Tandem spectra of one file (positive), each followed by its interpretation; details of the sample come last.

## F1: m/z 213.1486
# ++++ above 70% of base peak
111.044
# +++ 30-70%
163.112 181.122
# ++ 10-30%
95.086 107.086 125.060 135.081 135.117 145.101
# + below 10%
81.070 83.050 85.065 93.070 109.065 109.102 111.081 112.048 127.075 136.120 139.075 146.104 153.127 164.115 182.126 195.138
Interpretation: Composition C12H21O3+; not identified further. RT = 5.0 min.
Fragment ions: 83.050: C5H7O+ | 85.065: C5H9O+ | 93.070: C7H9+ | 95.086: C7H11+ | 107.086: C8H11+ | 111.044: C6H7O2+ | 125.060: C7H9O2+ (loss of C5H12O) | 135.081: C9H11O+ (loss of C3H10O2) | 135.117: C10H15+ (loss of C2H6O3) | 139.075: C8H11O2+ (loss of C4H10O) | 145.101: C11H13+ (loss of CH8O3) | 153.127: C10H17O+ (loss of C2H4O2) | 163.112: C11H15O+ (loss of CH6O2) | 181.122: C11H17O2+ (loss of CH4O) | 195.138: C12H19O2+ (loss of H2O)

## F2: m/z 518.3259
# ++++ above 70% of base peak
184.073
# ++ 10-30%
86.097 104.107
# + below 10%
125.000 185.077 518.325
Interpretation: [M+H]+ of LPC 18:3, C26H48NO7P (rule-based lipid annotation). RT = 5.0 min.
Fragment ions: 86.097: C5H12N+ | 104.107: C5H14NO+ | 125.000: C2H6O4P+ | 184.073: C5H15NO4P+ | 518.325: C26H49NO7P+ precursor

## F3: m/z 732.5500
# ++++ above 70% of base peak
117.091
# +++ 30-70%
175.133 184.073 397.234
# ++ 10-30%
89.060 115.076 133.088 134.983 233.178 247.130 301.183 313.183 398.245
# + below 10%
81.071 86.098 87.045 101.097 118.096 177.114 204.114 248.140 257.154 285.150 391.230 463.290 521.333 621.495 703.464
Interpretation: [M+H]+ of PC 32:1, C40H78NO8P (rule-based lipid annotation). RT = 5.0 min.
Fragment ions: 81.071: C6H9+ | 115.076: C6H11O2+ | 117.091: C6H13O2+ | 134.983: C3H4O4P+ | 175.133: C9H19O3+ | 184.073: C5H15NO4P+ | 233.178: C15H23NO+• | 257.154: C17H21O2+ | 285.150: C18H21O3+ | 301.183: C22H23N+• | 397.234: C18H38O7P+ | 398.245: C21H37NO4P+

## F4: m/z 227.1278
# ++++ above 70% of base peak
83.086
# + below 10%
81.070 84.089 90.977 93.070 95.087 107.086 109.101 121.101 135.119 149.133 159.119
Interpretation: Ion C12H19O4+, likely [M+H]+ of C12H18O4; structure open. RT = 5.0 min.
Fragment ions: 81.070: C6H9+ | 83.086: C6H11+ | 93.070: C7H9+ | 107.086: C8H11+ | 109.101: C8H13+ | 121.101: C9H13+ | 149.133: C11H17+ (loss of CH2O4)

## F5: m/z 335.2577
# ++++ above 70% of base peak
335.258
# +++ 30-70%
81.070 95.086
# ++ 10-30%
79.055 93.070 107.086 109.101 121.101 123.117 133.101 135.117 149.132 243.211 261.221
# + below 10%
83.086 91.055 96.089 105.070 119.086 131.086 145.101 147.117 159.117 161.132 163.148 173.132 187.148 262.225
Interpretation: Composition C21H35O3+; not identified further. RT = 5.1 min.
Fragment ions: 79.055: C6H7+ | 81.070: C6H9+ | 83.086: C6H11+ | 91.055: C7H7+ | 93.070: C7H9+ | 95.086: C7H11+ | 105.070: C8H9+ | 107.086: C8H11+ | 109.101: C8H13+ | 119.086: C9H11+ | 121.101: C9H13+ | 123.117: C9H15+ | 131.086: C10H11+ | 133.101: C10H13+ | 135.117: C10H15+ | 145.101: C11H13+ | 147.117: C11H15+ | 149.132: C11H17+ | 159.117: C12H15+ | 161.132: C12H17+ | 163.148: C12H19+ | 173.132: C13H17+ | 187.148: C14H19+ | 243.211: C18H27+ (loss of C3H8O3) | 261.221: C18H29O+ (loss of C3H6O2) | 335.258: C21H35O3+ precursor

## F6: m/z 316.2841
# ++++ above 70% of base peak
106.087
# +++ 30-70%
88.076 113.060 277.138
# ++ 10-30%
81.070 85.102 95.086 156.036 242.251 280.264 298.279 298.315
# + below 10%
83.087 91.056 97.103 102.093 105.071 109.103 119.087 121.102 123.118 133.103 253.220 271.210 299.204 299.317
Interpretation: Composition C18H38NO3+; not identified further. RT = 5.1 min.
Fragment ions: 81.070: C6H9+ | 85.102: C6H13+ | 88.076: C4H10NO+ | 95.086: C7H11+ | 106.087: C4H12NO2+ | 113.060: C6H9O2+ | 280.264: C18H34NO+ (loss of 2 H2O)

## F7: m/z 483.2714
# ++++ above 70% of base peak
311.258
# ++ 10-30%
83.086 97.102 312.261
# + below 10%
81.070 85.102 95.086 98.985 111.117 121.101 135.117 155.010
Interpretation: Ion C22H44O9P+, likely [M+H]+ of C22H43O9P; structure open. Likely class: Glycerophospholipids. RT = 5.2 min.
Fragment ions: 81.070: C6H9+ | 83.086: C6H11+ | 97.102: C7H13+ | 111.117: C8H15+ | 121.101: C9H13+ | 155.010: C3H8O5P+ | 311.258: C19H35O3+

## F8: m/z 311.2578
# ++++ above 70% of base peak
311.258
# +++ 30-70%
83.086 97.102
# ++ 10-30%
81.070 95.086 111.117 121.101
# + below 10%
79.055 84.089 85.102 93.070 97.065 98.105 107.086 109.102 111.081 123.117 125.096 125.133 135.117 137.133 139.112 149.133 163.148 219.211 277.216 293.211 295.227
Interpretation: Composition C19H35O3+; not identified further. Likely class: Glycerolipids. May be an in-source fragment. RT = 5.2 min.
Fragment ions: 79.055: C6H7+ | 81.070: C6H9+ | 83.086: C6H11+ | 85.102: C6H13+ | 93.070: C7H9+ | 95.086: C7H11+ | 97.065: C6H9O+ | 97.102: C7H13+ | 107.086: C8H11+ | 109.102: C8H13+ | 111.081: C7H11O+ | 111.117: C8H15+ | 121.101: C9H13+ | 123.117: C9H15+ | 125.096: C8H13O+ | 125.133: C9H17+ | 135.117: C10H15+ | 139.112: C9H15O+ | 149.133: C11H17+ | 163.148: C12H19+ | 219.211: C16H27+ (loss of C3H8O3) | 277.216: C18H29O2+ (loss of CH6O) | 295.227: C18H31O3+ (loss of CH4) | 311.258: C19H35O3+ precursor

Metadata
Organism: Zea mays
Acquired on: Q-Exactive
This injection: health: infected; method: Q-Exactive LC-MS/MS
Title: 3D-Maize I
Tags: Maize, Metabolomics, LC-MS/MS
